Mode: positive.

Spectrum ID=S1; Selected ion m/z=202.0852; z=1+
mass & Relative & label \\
156.081 & 100 & C11H10N+ (loss of CH2O2) \\
202.089 & 46 &  \\
157.088 & 25 & C11H11N+• \\
128.048 & 12 &  \\
154.064 & 11 &  \\
156.138 & 10 &  \\
84.084 & 10 &  \\
70.064 & 10 &  \\
129.056 & 7 &  \\
115.050 & 7 &  \\
130.069 & 6 &  \\
170.064 & 5 &  \\
103.056 & 5 &  \\
187.057 & 4 &  \\
117.067 & 2 &  \\
Assignment: Likely formula C12H11NO2 ([M+H]+, ion C12H12NO2+). Eluted at 4.9 min.

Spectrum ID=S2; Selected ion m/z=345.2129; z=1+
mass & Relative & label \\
186.125 & 100 &  \\
72.083 & 69 &  \\
141.101 & 49 & C7H13N2O+ \\
169.097 & 44 & C8H13N2O2+ (loss of C7H16N2O3) \\
127.086 & 32 & C6H11N2O+ \\
86.097 & 30 & C5H12N+ \\
132.100 & 26 &  \\
214.118 & 20 & C9H16N3O3+ (loss of C6H13NO2) \\
189.123 & 17 & C8H17N2O3+ (loss of C7H12N2O2) \\
311.162 & 16 &  \\
241.156 & 13 & C12H21N2O3+ (loss of C3H8N2O2) \\
157.097 & 12 & C7H13N2O2+ (loss of C8H16N2O3) \\
246.150 & 11 &  \\
143.116 & 11 &  \\
98.023 & 10 &  \\
152.071 & 9 & C8H10NO2+ (loss of C7H19N3O3) \\
55.058 & 9 &  \\
124.075 & 8 & C7H10NO+ \\
265.162 & 8 &  \\
96.081 & 7 & C6H10N+ \\
87.056 & 6 & C3H7N2O+ \\
99.091 & 6 & C5H11N2+ \\
70.066 & 6 & C4H8N+ \\
269.148 & 5 & C13H21N2O4+ (loss of C2H8N2O) \\
168.141 & 5 &  \\
82.066 & 4 & C5H8N+ \\
229.095 & 4 &  \\
129.104 & 4 &  \\
70.028 & 3 &  \\
231.168 & 3 &  \\
110.027 & 3 &  \\
213.163 & 3 &  \\
201.116 & 3 &  \\
85.039 & 3 &  \\
168.107 & 3 &  \\
117.075 & 3 &  \\
Assignment: Likely formula C15H28N4O5 ([M+H]+, ion C15H29N4O5+). Eluted at 4.9 min.
Possible structures for C15H28N4O5 [M+H]+ (probability): Asn-Val-Ile, CCC(C)C(NC(=O)C(NC(=O)C(N)CC(N)=O)C(C)C)C(=O)O 11%; Asn-Val-Leu, CC(C)CC(NC(=O)C(NC(=O)C(N)CC(N)=O)C(C)C)C(=O)O 5%; not listed 84%

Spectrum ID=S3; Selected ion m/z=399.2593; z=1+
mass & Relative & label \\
215.139 & 100 & C10H19N2O3+ (loss of C9H16N2O2) \\
70.068 & 33 &  \\
86.097 & 12 & C5H12N+ \\
286.176 & 8 & C13H24N3O4+ (loss of C6H11NO) \\
399.265 & 7 & C19H35N4O5+ precursor \\
197.122 & 6 &  \\
69.069 & 6 & C5H9+ \\
169.137 & 5 &  \\
185.129 & 4 &  \\
157.131 & 3 &  \\
211.144 & 3 &  \\
241.059 & 2 &  \\
345.150 & 2 &  \\
118.082 & 2 &  \\
309.094 & 2 &  \\
307.100 & 2 &  \\
Assignment: Likely formula C19H34N4O5 ([M+H]+, ion C19H35N4O5+). Eluted at 4.9 min.
Possible structures for C19H34N4O5 [M+H]+ (probability): CCC(C)C(N)C(=O)NC(C)C(=O)N1CCCC1C(=O)NC(C(=O)O)C(C)C (in silico) 15%; not listed 85%

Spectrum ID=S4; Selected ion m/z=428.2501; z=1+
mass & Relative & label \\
200.103 & 100 & C8H14N3O3+ \\
183.078 & 37 & C8H11N2O3+ \\
313.187 & 27 & C14H25N4O4+ (loss of C5H9NO2) \\
229.155 & 23 & C11H21N2O3+ (loss of C8H13N3O3) \\
166.050 & 22 & C8H8NO3+ \\
89.072 & 13 & C3H9N2O+ \\
116.072 & 11 &  \\
197.131 & 9 &  \\
86.097 & 8 & C5H12N+ \\
172.103 & 7 &  \\
129.071 & 4 & C10H9+ \\
187.068 & 4 &  \\
70.069 & 4 &  \\
196.141 & 4 &  \\
225.121 & 3 &  \\
204.102 & 3 &  \\
120.043 & 3 &  \\
155.082 & 3 &  \\
340.151 & 2 &  \\
84.045 & 2 &  \\
87.052 & 2 &  \\
Assignment: Likely formula C19H33N5O6 ([M+H]+, ion C19H34N5O6+). Eluted at 5.0 min.
Possible structures for C19H33N5O6 [M+H]+ (probability): CC(C)CC(NC(=O)C(CCC(N)=O)NC(=O)C(C)N)C(=O)N1CCCC1C(=O)O (in silico) 6%; CCC(C)C(NC(=O)C(CCC(N)=O)NC(=O)C(C)N)C(=O)N1CCCC1C(=O)O (in silico) 6%; not listed 88%

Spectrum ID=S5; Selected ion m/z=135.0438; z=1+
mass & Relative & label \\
77.039 & 100 & C6H5+ (loss of C2H2O2) \\
51.026 & 51 &  \\
50.018 & 28 &  \\
79.053 & 16 & C6H7+ (loss of C2O2) \\
53.042 & 7 &  \\
78.043 & 3 &  \\
63.028 & 2 &  \\
69.034 & 2 &  \\
60.988 & 2 &  \\
53.005 & 2 &  \\
91.057 & 2 &  \\
Assignment: Composition C8H7O2+; not identified further. Eluted at 5.0 min.

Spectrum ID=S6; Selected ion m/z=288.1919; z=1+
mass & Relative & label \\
86.097 & 100 & C5H12N+ \\
72.083 & 24 &  \\
129.101 & 22 & C6H13N2O+ (loss of C7H13NO3) \\
175.107 & 21 & C7H15N2O3+ (loss of C6H11NO) \\
69.073 & 15 &  \\
171.111 & 13 &  \\
118.085 & 11 & C5H12NO2+ (loss of C8H14N2O2) \\
143.115 & 7 &  \\
157.096 & 4 &  \\
132.101 & 3 &  \\
55.059 & 3 &  \\
225.149 & 3 &  \\
155.081 & 2 &  \\
112.075 & 2 &  \\
69.035 & 2 &  \\
Assignment: Likely formula C13H25N3O4 ([M+H]+, ion C13H26N3O4+). Eluted at 5.0 min.
Possible structures for C13H25N3O4 [M+H]+ (probability): Ile-Gly-Val, CCC(C)C(N)C(=O)NCC(=O)NC(C(=O)O)C(C)C 51%; Leu-Gly-Val, CC(C)CC(N)C(=O)NCC(=O)NC(C(=O)O)C(C)C 6%; not listed 43%

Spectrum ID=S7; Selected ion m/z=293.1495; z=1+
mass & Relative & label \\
144.080 & 100 & C10H10N+ (loss of C5H11NO4) \\
156.081 & 88 & C11H10N+ (loss of C4H11NO4) \\
276.123 & 88 & C15H18NO4+ (loss of NH3) \\
186.091 & 83 & C12H12NO+ (loss of C3H9NO3) \\
158.096 & 75 & C11H12N+ (loss of C4H9NO4) \\
168.080 & 75 & C12H10N+ (loss of C3H11NO4) \\
167.073 & 49 & C12H9N+• \\
143.073 & 46 & C10H9N+• \\
129.070 & 33 & C10H9+ (loss of C5H12N2O4) \\
130.065 & 29 & C9H8N+ (loss of C6H13NO4) \\
228.101 & 27 & C14H14NO2+ (loss of CH7NO2) \\
246.113 & 26 & C14H16NO3+ (loss of CH5NO) \\
154.065 & 24 & C11H8N+ (loss of C4H13NO4) \\
184.075 & 24 & C12H10NO+ (loss of C3H11NO3) \\
128.060 & 21 &  \\
264.123 & 19 & C14H18NO4+ (loss of CH3N) \\
293.148 & 18 & C15H21N2O4+ precursor \\
210.090 & 18 & C14H12NO+ (loss of CH9NO3) \\
170.096 & 17 & C12H12N+ (loss of C3H9NO4) \\
182.096 & 16 & C13H12N+ (loss of C2H9NO4) \\
155.072 & 15 & C11H9N+• \\
127.053 & 13 & C10H7+ (loss of C5H14N2O4) \\
198.090 & 11 & C13H12NO+ (loss of C2H9NO3) \\
157.090 & 11 & C11H11N+• \\
180.080 & 11 & C13H10N+ (loss of C2H11NO4) \\
258.116 & 8 &  \\
240.098 & 7 &  \\
142.065 & 6 & C10H8N+ (loss of C5H13NO4) \\
172.073 & 6 &  \\
216.099 & 6 &  \\
170.062 & 6 &  \\
117.058 & 5 &  \\
115.054 & 5 & C9H7+ (loss of C6H14N2O4) \\
166.068 & 5 &  \\
132.081 & 5 & C9H10N+ (loss of C6H11NO4) \\
169.087 & 5 & C9H13O3+ (loss of C6H8N2O) \\
Assignment: Likely formula C15H20N2O4 ([M+H]+, ion C15H21N2O4+). Eluted at 5.0 min.

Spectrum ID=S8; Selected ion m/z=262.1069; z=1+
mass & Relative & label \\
91.055 & 100 & C7H7+ (loss of C7H9NO4) \\
198.092 & 23 & C13H12NO+ (loss of CH2O2 + H2O) \\
180.081 & 21 & C13H10N+ (loss of CH6O4) \\
200.110 & 18 &  \\
170.094 & 15 &  \\
181.061 & 13 &  \\
153.066 & 10 &  \\
65.041 & 10 &  \\
152.062 & 10 &  \\
128.061 & 8 &  \\
130.066 & 8 & C9H8N+ (loss of C5H8O4) \\
244.102 & 7 &  \\
169.087 & 6 & C9H13O3+ (loss of C5H3NO) \\
154.073 & 6 &  \\
244.091 & 6 &  \\
143.072 & 5 &  \\
107.037 & 5 &  \\
153.040 & 5 &  \\
180.105 & 5 &  \\
122.060 & 5 & C7H8NO+ (loss of C7H8O3) \\
171.077 & 5 &  \\
129.069 & 5 &  \\
168.083 & 4 &  \\
115.057 & 4 &  \\
167.071 & 4 & C9H11O3+ (loss of C5H5NO) \\
145.082 & 4 &  \\
127.057 & 4 &  \\
157.077 & 4 &  \\
143.086 & 4 &  \\
120.081 & 3 &  \\
80.053 & 3 &  \\
160.077 & 3 &  \\
126.052 & 3 &  \\
70.068 & 3 &  \\
155.068 & 2 &  \\
183.067 & 2 &  \\
Assignment: Likely formula C14H15NO4 ([M+H]+, ion C14H16NO4+). Eluted at 5.0 min.

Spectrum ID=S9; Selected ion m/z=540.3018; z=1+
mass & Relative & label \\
245.113 & 100 & C10H17N2O5+ \\
540.301 & 88 & C25H42N5O8+ precursor \\
197.127 & 31 &  \\
169.133 & 22 & C9H17N2O+ \\
70.067 & 17 &  \\
296.196 & 16 & C15H26N3O3+ \\
344.181 & 8 & C15H26N3O6+ (loss of C10H16N2O2) \\
72.083 & 5 &  \\
441.233 & 3 &  \\
148.059 & 3 &  \\
Assignment: Likely formula C25H41N5O8 ([M+H]+, ion C25H42N5O8+). Eluted at 5.0 min.
Possible structures for C25H41N5O8 [M+H]+ (probability): CC(C)C(N)C(=O)N1CCCC1C(=O)NC(C(=O)N1CCCC1C(=O)NC(CCC(=O)O)C(=O)O)C(C)C (in silico) 17%; not listed 83%

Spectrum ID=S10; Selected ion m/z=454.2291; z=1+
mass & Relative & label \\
240.098 & 100 & C10H14N3O4+ \\
116.070 & 58 & C5H10NO2+ \\
339.159 & 56 & C19H21N3O3+• \\
311.170 & 35 & C14H23N4O4+ (loss of C6H9NO3) \\
72.083 & 32 &  \\
129.066 & 29 & C5H9N2O2+ \\
70.066 & 28 & C4H8N+ \\
215.139 & 28 & C10H19N2O3+ \\
84.045 & 25 & C4H6NO+ \\
212.101 & 19 &  \\
195.076 & 14 & C9H11N2O3+ \\
454.233 & 14 & C20H32N5O7+ precursor \\
213.123 & 13 & C10H17N2O3+ \\
294.142 & 10 & C9H20N5O6+ (loss of C11H12O) \\
167.083 & 10 & C8H11N2O2+ \\
223.073 & 10 & C10H11N2O4+ \\
339.208 & 9 &  \\
226.121 & 8 &  \\
101.071 & 7 & C4H9N2O+ \\
181.098 & 7 & C9H13N2O2+ \\
183.107 & 5 &  \\
294.112 & 3 &  \\
286.173 & 3 &  \\
436.196 & 3 &  \\
436.226 & 3 &  \\
240.179 & 3 &  \\
56.051 & 3 &  \\
222.090 & 3 &  \\
383.124 & 3 &  \\
198.124 & 3 &  \\
194.102 & 3 &  \\
55.060 & 3 &  \\
183.154 & 3 &  \\
151.096 & 2 &  \\
134.092 & 2 &  \\
229.145 & 2 &  \\
Assignment: Likely formula C20H31N5O7 ([M+H]+, ion C20H32N5O7+). Eluted at 5.1 min.
Possible structures for C20H31N5O7 [M+H]+ (probability): CC(C)C(NC(=O)C(CCC(N)=O)NC(=O)C1CCC(=O)N1)C(=O)N1CCCC1C(=O)O (in silico) 17%; not listed 83%

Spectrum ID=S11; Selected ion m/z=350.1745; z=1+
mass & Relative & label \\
173.128 & 100 & C8H17N2O2+ (loss of C6H11NO3S) \\
86.097 & 32 & C5H12N+ \\
128.107 & 15 & C7H14NO+ \\
201.124 & 10 & C9H17N2O3+ (loss of C5H11NO2S) \\
87.056 & 7 & C3H7N2O+ \\
60.047 & 6 &  \\
150.058 & 6 & C5H12NO2S+ \\
69.072 & 4 &  \\
253.151 & 4 &  \\
133.033 & 3 &  \\
104.057 & 3 &  \\
72.080 & 2 &  \\
332.138 & 2 &  \\
Assignment: Likely formula C14H27N3O5S ([M+H]+, ion C14H28N3O5S+). Class: Carboxylic acids and derivatives. Eluted at 5.1 min.
Possible structures for C14H27N3O5S [M+H]+ (probability): Ser-Ile-Met, CCC(C)C(NC(=O)C(N)CO)C(=O)NC(CCSC)C(=O)O 11%; Ser-Leu-Met, CSCCC(NC(=O)C(CC(C)C)NC(=O)C(N)CO)C(=O)O 6%; not listed 83%

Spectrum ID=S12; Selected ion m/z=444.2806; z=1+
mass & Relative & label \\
260.159 & 100 & C11H22N3O4+ (loss of C9H16N2O2) \\
147.076 & 69 & C5H11N2O3+ \\
130.050 & 41 & C5H8NO3+ \\
86.097 & 41 & C5H12N+ \\
157.134 & 39 & C8H17N2O+ \\
185.128 & 25 & C9H17N2O2+ \\
136.075 & 24 & C8H10NO+ \\
444.275 & 24 &  \\
243.128 & 17 & C6H19N4O6+ \\
235.149 & 15 &  \\
298.211 & 14 & C15H28N3O3+ (loss of C5H10N2O3) \\
426.146 & 12 &  \\
84.044 & 10 & C4H6NO+ \\
235.138 & 10 &  \\
245.110 & 9 &  \\
263.146 & 7 &  \\
225.119 & 6 & C6H17N4O5+ \\
243.142 & 5 &  \\
216.112 & 4 & C12H14N3O+ \\
199.106 & 4 &  \\
190.127 & 4 &  \\
298.196 & 4 &  \\
69.075 & 4 &  \\
263.135 & 4 &  \\
253.193 & 4 &  \\
234.073 & 3 &  \\
114.090 & 3 &  \\
72.081 & 3 &  \\
138.053 & 3 &  \\
69.067 & 2 &  \\
242.151 & 2 &  \\
Assignment: Likely formula C20H37N5O6 ([M+H]+, ion C20H38N5O6+). Eluted at 5.1 min.

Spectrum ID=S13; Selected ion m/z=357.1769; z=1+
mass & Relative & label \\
294.146 & 100 & C14H20N3O4+ (loss of CH5NO2) \\
84.046 & 75 &  \\
86.097 & 60 & C5H12N+ \\
183.110 & 56 & C4H15N4O4+ (loss of C11H10O2) \\
181.058 & 46 &  \\
139.049 & 33 &  \\
209.056 & 29 & C9H9N2O4+ (loss of C6H16N2O2) \\
226.087 & 20 & C14H12NO2+ (loss of CH13N3O4) \\
226.076 & 18 &  \\
243.129 & 17 & C6H19N4O6+ (loss of C9H6) \\
339.118 & 17 &  \\
155.114 & 17 &  \\
229.147 & 17 &  \\
152.073 & 15 &  \\
166.084 & 15 &  \\
132.098 & 14 &  \\
293.134 & 14 &  \\
141.101 & 13 &  \\
155.081 & 13 & C7H11N2O2+ \\
311.147 & 13 & C14H21N3O5+• \\
138.091 & 13 & C8H12NO+ \\
208.059 & 12 &  \\
69.072 & 12 &  \\
87.056 & 11 & C3H7N2O+ \\
194.080 & 10 & C10H12NO3+ (loss of C5H13N3O3) \\
266.143 & 10 &  \\
311.171 & 9 & C14H23N4O4+ (loss of CH2O2) \\
197.124 & 9 & C5H17N4O4+ (loss of C10H8O2) \\
84.083 & 9 &  \\
129.060 & 8 &  \\
70.067 & 8 &  \\
265.023 & 8 &  \\
252.105 & 8 &  \\
180.063 & 7 &  \\
197.116 & 7 &  \\
187.143 & 7 &  \\
Assignment: Likely formula C15H24N4O6 ([M+H]+, ion C15H25N4O6+). Eluted at 5.2 min.

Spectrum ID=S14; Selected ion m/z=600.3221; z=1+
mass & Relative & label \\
245.112 & 100 & C10H17N2O5+ \\
600.323 & 57 & C27H46N5O10+ precursor \\
199.179 & 27 &  \\
209.094 & 13 & C10H13N2O3+ \\
70.066 & 13 & C4H8N+ \\
227.173 & 12 &  \\
374.154 & 12 &  \\
86.097 & 11 & C5H12N+ \\
181.097 & 10 & C9H13N2O2+ \\
356.140 & 10 & C10H22N5O9+ \\
580.223 & 8 &  \\
243.131 & 8 & C6H19N4O6+ \\
148.058 & 7 &  \\
582.262 & 7 &  \\
338.138 & 4 &  \\
508.136 & 4 &  \\
102.058 & 3 &  \\
255.061 & 3 &  \\
469.123 & 2 &  \\
449.136 & 2 &  \\
235.055 & 2 &  \\
225.121 & 2 &  \\
130.052 & 2 &  \\
356.223 & 2 &  \\
356.157 & 2 &  \\
Assignment: Likely formula C27H45N5O10 ([M+H]+, ion C27H46N5O10+). Eluted at 5.2 min.

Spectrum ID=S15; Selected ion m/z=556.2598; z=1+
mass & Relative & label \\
235.092 & 100 & C8H15N2O6+ \\
556.257 & 62 & C24H38N5O10+ precursor \\
409.207 & 48 &  \\
348.178 & 30 &  \\
209.092 & 30 & C10H13N2O3+ \\
181.096 & 30 &  \\
148.060 & 27 & C5H10NO4+ \\
86.098 & 23 &  \\
201.122 & 19 &  \\
173.127 & 18 &  \\
520.247 & 18 &  \\
217.082 & 16 & C8H13N2O5+ \\
391.195 & 16 &  \\
294.181 & 14 & C15H24N3O3+ \\
381.212 & 10 &  \\
70.068 & 10 &  \\
199.074 & 10 &  \\
330.169 & 8 & C19H24NO4+ \\
322.181 & 7 & C21H24NO2+ \\
538.234 & 7 &  \\
130.052 & 7 &  \\
183.113 & 6 & C9H15N2O2+ \\
538.258 & 5 &  \\
60.048 & 5 &  \\
189.087 & 4 & C7H13N2O4+ \\
84.047 & 4 &  \\
171.075 & 3 &  \\
251.114 & 3 &  \\
69.072 & 3 &  \\
170.051 & 2 &  \\
200.047 & 2 &  \\
276.168 & 2 &  \\
Assignment: Likely formula C24H37N5O10 ([M+H]+, ion C24H38N5O10+). Eluted at 5.2 min.

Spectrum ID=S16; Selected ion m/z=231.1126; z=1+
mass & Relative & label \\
231.113 & 100 & C13H15N2O2+ precursor \\
216.088 & 32 & C12H12N2O2+• \\
215.081 & 23 & C12H11N2O2+ (loss of CH4) \\
147.043 & 5 & C9H7O2+ (loss of C4H8N2) \\
201.065 & 5 & C11H9N2O2+ (loss of C2H6) \\
169.076 & 5 & C11H9N2+ (loss of C2H6O2) \\
184.100 & 4 & C12H12N2+• \\
200.057 & 4 &  \\
199.062 & 3 & C12H9NO2+• \\
213.105 & 3 &  \\
185.109 & 3 &  \\
128.049 & 2 & C9H6N+ (loss of C4H9NO2) \\
214.079 & 2 &  \\
187.086 & 2 & C11H11N2O+ (loss of C2H4O) \\
229.101 & 2 &  \\
171.057 & 2 &  \\
162.057 & 2 &  \\
188.071 & 2 & C11H10NO2+ (loss of C2H5N) \\
197.079 & 2 &  \\
203.118 & 2 & C12H15N2O+ (loss of CO) \\
174.050 & 2 &  \\
101.039 & 2 & C8H5+ (loss of C5H10N2O2) \\
183.087 & 2 &  \\
213.087 & 1 &  \\
155.057 & 1 &  \\
142.064 & 1 & C10H8N+ (loss of C3H7NO2) \\
214.093 & 1 &  \\
198.087 & 1 &  \\
146.090 & 1 &  \\
70.068 & 1 &  \\
103.055 & 1 &  \\
135.041 & 1 &  \\
158.088 & 1 &  \\
168.066 & 1 &  \\
160.038 & 1 &  \\
175.065 & 1 &  \\
Assignment: Composition C13H15N2O2+; not identified further. Eluted at 5.3 min.

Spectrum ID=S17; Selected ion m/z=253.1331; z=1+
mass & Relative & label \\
133.076 & 100 & C8H9N2+ (loss of C8H8O) \\
121.065 & 75 & C8H9O+ (loss of C8H8N2) \\
253.133 & 49 & C16H17N2O+ precursor \\
77.040 & 46 &  \\
91.056 & 30 &  \\
103.055 & 28 & C8H7+ (loss of C8H10N2O) \\
93.071 & 13 & C7H9+ (loss of C9H8N2O) \\
118.054 & 8 &  \\
130.896 & 5 &  \\
108.046 & 5 &  \\
65.039 & 5 & C5H5+ (loss of C11H12N2O) \\
132.069 & 4 &  \\
51.025 & 4 &  \\
179.100 & 4 &  \\
145.072 & 4 &  \\
92.050 & 3 &  \\
102.047 & 3 &  \\
148.908 & 3 &  \\
79.053 & 3 &  \\
107.047 & 2 &  \\
53.040 & 2 &  \\
Assignment: Composition C16H17N2O+; not identified further. Eluted at 5.3 min.

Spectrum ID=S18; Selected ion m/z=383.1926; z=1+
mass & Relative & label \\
144.101 & 100 & C7H14NO2+ \\
84.046 & 38 &  \\
70.067 & 32 &  \\
129.065 & 21 & C5H9N2O2+ \\
240.095 & 15 &  \\
195.075 & 12 &  \\
212.102 & 10 & C9H14N3O3+ (loss of C8H13NO3) \\
255.130 & 6 & C7H19N4O6+ (loss of C10H8) \\
167.081 & 5 & C8H11N2O2+ \\
209.095 & 5 &  \\
383.187 & 5 &  \\
292.126 & 3 &  \\
223.072 & 3 &  \\
116.070 & 3 &  \\
209.076 & 3 &  \\
213.123 & 3 &  \\
101.075 & 2 &  \\
Assignment: Likely formula C17H26N4O6 ([M+H]+, ion C17H27N4O6+). Eluted at 5.3 min.
Possible structures for C17H26N4O6 [M+H]+ (probability): CCOC(=O)C1CCCN1C(=O)C(CCC(N)=O)NC(=O)C1CCC(=O)N1 (in silico) 21%; not listed 79%

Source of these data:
Source given for the study: vinegar
MS platform: Agilent 5977B,  TripleTOF5600
Material: commercial vinegar
Data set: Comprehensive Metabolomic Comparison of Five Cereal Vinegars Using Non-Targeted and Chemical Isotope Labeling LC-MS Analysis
